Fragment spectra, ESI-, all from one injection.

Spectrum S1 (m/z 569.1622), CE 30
S [>25%]: 251.078, 266.089. M [5-25%]: 437.097 [C17H18ClN6O6-]. W [<5%]: 168.031, 266.052, 413.971, 438.096, 495.235.
Result: Ion formula C20H26ClN10O8-; adduct and structure open. Another ion of the same compound would help confirm this. Eluted at 1.1 min.

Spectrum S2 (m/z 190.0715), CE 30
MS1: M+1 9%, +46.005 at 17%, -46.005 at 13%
S [>25%]: 102.056 [C4H8NO2- loss of C3H4O3], 146.046 [C5H8NO4- loss of C2H4O]. M [5-25%]: 58.030 [C2H4NO-], 74.025 [C2H4NO2-], 102.948, 111.009 [C5H3O3- loss of C2H9NO2], 190.072 [C7H12NO5- precursor]. W [<5%]: 43.019, 85.030, 89.024 [C3H5O3-], 128.035 [C5H6NO3- loss of C2H6O2], 143.865, 146.072, 162.893.
Result: Ion formula C7H12NO5-; adduct and structure open. Eluted at 1.1 min.

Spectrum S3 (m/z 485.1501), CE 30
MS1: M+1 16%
S [>25%]: 341.108 [C12H21O11-]. M [5-25%]: 57.035 [C3H5O-], 59.014 [C2H3O2-], 87.008 [C3H3O3-], 89.024 [C3H5O3-], 99.045 [C5H7O2-], 101.024 [C4H5O3-], 113.024 [C5H5O3-], 119.035 [C4H7O4-], 125.024 [C6H5O3-], 143.035 [C6H7O4-], 161.045 [C6H9O5-], 179.056 [C6H11O6-], 323.098 [C12H19O10-], 383.118 [C14H23O12-], 485.150 [C18H29O15- precursor]. W [<5%]: 71.014 [C3H3O2-].
Result: Ion formula C18H29O15-; adduct and structure open. Eluted at 1.1 min.

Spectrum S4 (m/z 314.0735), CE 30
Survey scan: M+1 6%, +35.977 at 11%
S [>25%]: 61.988. M [5-25%]: 127.051 [C5H7N2O2-], 128.035 [C5H6NO3-], 168.030 [C7H6NO4-], 270.144. W [<5%]: 124.040, 181.062, 231.992.
Result: Precursor ion composition C10H12N5O7-; no structure assigned. Eluted at 1.1 min.

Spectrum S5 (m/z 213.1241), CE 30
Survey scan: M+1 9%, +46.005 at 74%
S [>25%]: 213.124 [C10H17N2O3- precursor]. M [5-25%]: 111.020 [C4H3N2O2-], 116.071 [C5H10NO2- loss of C5H7NO], 169.134 [C9H17N2O- loss of CO2]. W [<5%]: 68.050 [C4H6N-], 80.965, 100.077 [C5H10NO-], 109.017, 113.035 [C4H5N2O2-], 114.056 [C5H8NO2- loss of C5H9NO], 126.044, 126.056 [C6H8NO2- loss of C4H9NO], 128.035, 137.994, 141.103 [C7H13N2O- loss of C3H4O2], 142.051, 142.087, 151.051 [C7H7N2O2- loss of C3H10O], 152.072 [C8H10NO2- loss of C2H7NO], 167.120, 169.098 [C8H13N2O2- loss of C2H4O], 170.020, 181.000, 195.040, 196.062.
Result: Ion formula C10H17N2O3-; adduct and structure open. Class: Carboxylic acids and derivatives. Eluted at 1.1 min.

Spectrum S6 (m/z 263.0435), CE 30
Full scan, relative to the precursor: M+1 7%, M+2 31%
S [>25%]: 75.009 [C2H3O3-], 80.965, 85.029 [C4H5O2-], 111.020 [C4H3N2O2-], 113.024 [C5H5O3-], 130.086 [C6H12NO2-], 131.091, 138.056 [C7H8NO2-], 165.055 [C9H9O3- loss of H3ClN2O2], 199.109, 217.988. M [5-25%]: 59.014 [C2H3O2-], 61.988, 71.014 [C3H3O2-], 96.960, 99.045 [C5H7O2-], 101.024 [C4H5O3-], 127.040 [C6H7O3-], 163.068.
Result: Ion formula C9H12ClN2O5-; adduct and structure open. Another ion of the same compound would help confirm this. Eluted at 1.1 min.

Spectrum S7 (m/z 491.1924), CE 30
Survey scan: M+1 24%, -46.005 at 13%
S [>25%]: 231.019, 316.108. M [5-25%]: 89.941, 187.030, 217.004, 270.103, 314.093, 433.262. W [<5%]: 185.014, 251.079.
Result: Not annotated. Eluted at 1.1 min.

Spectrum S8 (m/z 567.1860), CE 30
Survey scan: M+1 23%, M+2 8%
S [>25%]: 251.078 [C10H11N4O4-], 320.044 [C9H8F2N5O6-], 436.091. M [5-25%]: 135.031 [C5H3N4O-], 244.027, 274.987, 315.102 [C11H13F2N6O3-], 333.110. W [<5%]: 300.053, 304.997, 437.092.
Result: Level 4: C21H26F2N10O7 | [M-H]-. Eluted at 1.1 min.

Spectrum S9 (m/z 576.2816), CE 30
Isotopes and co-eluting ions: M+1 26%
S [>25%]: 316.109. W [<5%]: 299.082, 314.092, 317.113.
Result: No confident match or formula. Eluted at 1.1 min.

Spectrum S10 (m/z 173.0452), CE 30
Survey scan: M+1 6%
S [>25%]: 59.014 [C2H3O2-], 67.055 [C5H7-], 111.045 [C6H7O2- loss of CH2O3], 113.024 [C5H5O3- loss of C2H4O2], 128.878, 129.055 [C6H9O3- loss of CO2], 155.035 [C7H7O4- loss of H2O], 173.045 [C7H9O5- precursor]. M [5-25%]: 111.009 [C5H3O3- loss of C2H6O2], 116.072, 129.103, 131.082, 137.024 [C7H5O3- loss of 2 H2O]. W [<5%]: 69.035, 73.029 [C3H5O2-], 83.050 [C5H7O- loss of C2H2O4], 85.029 [C4H5O2- loss of C3H4O3], 85.066, 87.057, 99.045, 111.082, 131.035.
Result: Ion formula C7H9O5-; adduct and structure open. Eluted at 1.2 min.

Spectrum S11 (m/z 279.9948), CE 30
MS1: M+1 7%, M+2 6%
S [>25%]: 200.002 [C7H6NO4S- loss of CH4O2S], 279.996 [C8H10NO6S2- precursor].
Result: Likely formula C8H11NO6S2 ([M-H]-, ion C8H10NO6S2-). Eluted at 1.2 min.

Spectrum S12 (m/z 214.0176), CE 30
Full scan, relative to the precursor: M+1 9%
S [>25%]: 80.965 [HO3S-]. M [5-25%]: 169.135, 170.137, 214.018 [C8H8NO4S- precursor].
Result: Likely formula C8H9NO4S ([M-H]-, ion C8H8NO4S-). Eluted at 1.2 min.

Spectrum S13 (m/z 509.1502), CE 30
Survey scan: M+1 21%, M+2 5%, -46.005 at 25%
S [>25%]: 59.014 [C2H3O2-], 71.014 [C3H3O2-], 89.024 [C3H5O3-], 101.024 [C4H5O3-], 113.024 [C5H5O3-], 119.035 [C4H7O4-], 125.024 [C6H5O3-], 179.056 [C6H11O6-], 221.067 [C8H13O7-], 323.097 [C12H19O10-]. M [5-25%]: 116.968, 122.847, 130.056, 131.035 [C5H7O4-], 139.040, 143.035 [C6H7O4-], 161.045 [C6H9O5-], 245.065, 254.278, 263.077 [C10H15O8-], 298.291, 323.056, 383.777, 463.141.
Result: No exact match. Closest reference: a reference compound, Cc1occc(=O)c1OC1OC(COC2OCC(O)(CO)C2O)C(O)C(O)C1O ([M+CH3COO]- 479.1406), shifted by +30.0106 (+CH2O). 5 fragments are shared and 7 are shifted. Formula C18H26O13, [M+CH3COO]-. The scaffold is a hypothesis. Eluted at 1.2 min.

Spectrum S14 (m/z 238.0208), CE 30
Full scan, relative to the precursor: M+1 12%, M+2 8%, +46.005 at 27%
S [>25%]: 120.012 [C3H6NO2S-]. M [5-25%]: 58.996 [C2H3S-].
Result: Likely formula C7H13NO4S2 ([M-H]-, ion C7H12NO4S2-). Class: Carboxylic acids and derivatives. Eluted at 1.2 min.
Chance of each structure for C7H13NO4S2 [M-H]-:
- CSC(CC(=O)O)SCC(N)C(=O)O (in silico): 0.13
- NC(CSCSCCC(=O)O)C(=O)O (in silico): 0.06
- COC(=O)CCSSCC(N)C(=O)O (in silico): 0.03
- not listed: 0.78

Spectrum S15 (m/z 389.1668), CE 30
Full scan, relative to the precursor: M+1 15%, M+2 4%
S [>25%]: 310.104 [C13H16N3O6- loss of C2H9NO2]. M [5-25%]: 74.025 [C2H4NO2-], 96.960, 253.083 [C11H13N2O5-], 266.115 [C12H16N3O4-], 292.130 [C14H18N3O4- loss of CH7NO4], 354.130 [C15H20N3O7- loss of H2O + NH3], 371.156 [C15H23N4O7- loss of H2O]. W [<5%]: 96.009 [C4H2NO2-], 111.008, 130.051 [C5H8NO3-], 131.045, 154.015, 270.109, 310.140, 327.128.
Result: Likely formula C15H26N4O8 ([M-H]-, ion C15H25N4O8-). Eluted at 1.2 min.

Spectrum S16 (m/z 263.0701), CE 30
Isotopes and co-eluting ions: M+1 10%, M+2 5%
S [>25%]: 116.018 [C4H6NOS-], 148.043 [C5H10NO2S-], 159.059 [C6H11N2OS-], 201.070 [C8H13N2O2S- loss of CH2O3], 228.034 [C9H10NO4S- loss of H2O + NH3], 245.060 [C9H13N2O4S- loss of H2O]. M [5-25%]: 80.965 [HO3S-], 110.025 [C5H4NO2-], 113.036 [C4H5N2O2-], 153.068, 171.009, 183.059 [C8H11N2OS- loss of CH4O4], 217.987, 218.102.
Result: Likely formula C9H16N2O5S ([M-H]-, ion C9H15N2O5S-). Eluted at 1.2 min.
Chance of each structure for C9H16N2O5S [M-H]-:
- Asp-Met, CSCCC(NC(=O)C(N)CC(=O)O)C(=O)O: 0.48
- not listed: 0.52

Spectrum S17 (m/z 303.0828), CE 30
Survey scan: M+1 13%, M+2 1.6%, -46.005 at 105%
S [>25%]: 257.077 [C10H13N2O6- loss of CH2O2]. M [5-25%]: 124.040 [C6H6NO2-], 125.035 [C5H5N2O2- from *n1cc(C)c(=O)[nH]c1=O], 167.046 [C7H7N2O3-], 214.072 [C9H12NO5- loss of C2H3NO3], 267.070.
Result: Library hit: 5-Methyluridine; C10H14N2O6; [M+HCOO]-; Cc1cn(C2OC(CO)C(O)C2O)c(=O)[nH]c1=O. Eluted at 1.2 min.

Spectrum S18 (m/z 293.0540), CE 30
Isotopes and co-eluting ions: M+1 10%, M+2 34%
S [>25%]: 125.035 [C5H5N2O2-], 257.077 [C10H13N2O6- loss of HCl]. M [5-25%]: 61.988, 117.936, 124.040 [C6H6NO2-], 125.873, 127.870, 130.087 [C6H12NO2-], 167.046 [C7H7N2O3-]. W [<5%]: 123.947, 162.839, 214.072 [C9H12NO5- loss of CH2ClNO], 231.017, 257.042.
Result: Ion formula C10H14ClN2O6-; adduct and structure open. Eluted at 1.2 min.

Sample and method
Source: Mus musculus
Acquired on: Thermo Orbitrap Exploris 120
Study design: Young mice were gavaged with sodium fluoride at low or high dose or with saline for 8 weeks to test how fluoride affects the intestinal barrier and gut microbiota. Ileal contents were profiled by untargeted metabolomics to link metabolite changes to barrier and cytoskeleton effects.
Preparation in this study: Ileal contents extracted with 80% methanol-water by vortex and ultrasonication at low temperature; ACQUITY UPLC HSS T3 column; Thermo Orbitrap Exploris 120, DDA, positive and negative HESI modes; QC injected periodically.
Extract: 80% methanol-water
Time: 8 weeks
Treatment: sodium fluoride (gavage)
Material: ileal contents
Dose: 12 mg/kg
Strain: C57BL/6J
Project: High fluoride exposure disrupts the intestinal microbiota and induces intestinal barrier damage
